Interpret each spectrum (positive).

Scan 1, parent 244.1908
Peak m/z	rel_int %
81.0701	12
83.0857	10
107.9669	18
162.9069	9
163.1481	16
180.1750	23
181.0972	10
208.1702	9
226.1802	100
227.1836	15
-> Ion C13H26NO3+, likely [M+H]+ of C13H25NO3; structure open. Class: Fatty Acyls. Confidence 0.95. Observed at 6.8 min.
Assigned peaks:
- m/z 81.0701 C6H9+
- m/z 83.0857 C6H11+
- m/z 163.1481 C12H19+ (loss of CH7NO3)
- m/z 180.1750 C12H22N+ (loss of CH2O2 + H2O)
- m/z 208.1702 C13H22NO+ (loss of 2 H2O)
- m/z 226.1802 C13H24NO2+ (loss of H2O)
Structure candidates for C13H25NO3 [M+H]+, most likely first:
- 13-amino-13-oxotridecanoic acid, NC(=O)CCCCCCCCCCCC(=O)O (in silico) 0.21
- none of these 0.79

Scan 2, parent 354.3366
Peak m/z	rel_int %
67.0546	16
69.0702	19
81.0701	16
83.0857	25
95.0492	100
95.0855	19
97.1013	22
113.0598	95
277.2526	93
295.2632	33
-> Composition C22H44NO2+; not identified further. Confidence 0.99. Observed at 6.8 min.
Assigned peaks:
- m/z 67.0546 C5H7+
- m/z 69.0702 C5H9+
- m/z 81.0701 C6H9+
- m/z 83.0857 C6H11+
- m/z 95.0492 C6H7O+
- m/z 95.0855 C7H11+
- m/z 97.1013 C7H13+
- m/z 113.0598 C6H9O2+
- m/z 277.2526 C19H33O+ (loss of C3H11NO)
- m/z 295.2632 C19H35O2+ (loss of C3H9N)

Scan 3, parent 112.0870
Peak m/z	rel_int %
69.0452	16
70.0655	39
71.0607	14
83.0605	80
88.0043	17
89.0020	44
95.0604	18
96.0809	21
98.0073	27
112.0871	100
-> Ion C5H10N3+, likely [M+H]+ of C5H9N3; structure open. Confidence 0.91. Observed at 6.7 min.
Assigned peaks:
- m/z 69.0452 C3H5N2+ (loss of C2H5N)
- m/z 70.0655 C4H8N+ (loss of CH2N2)
- m/z 71.0607 C3H7N2+ (loss of C2H3N)
- m/z 83.0605 C4H7N2+ (loss of CH3N)
- m/z 95.0604 C5H7N2+ (loss of NH3)
- m/z 112.0871 C5H10N3+ precursor
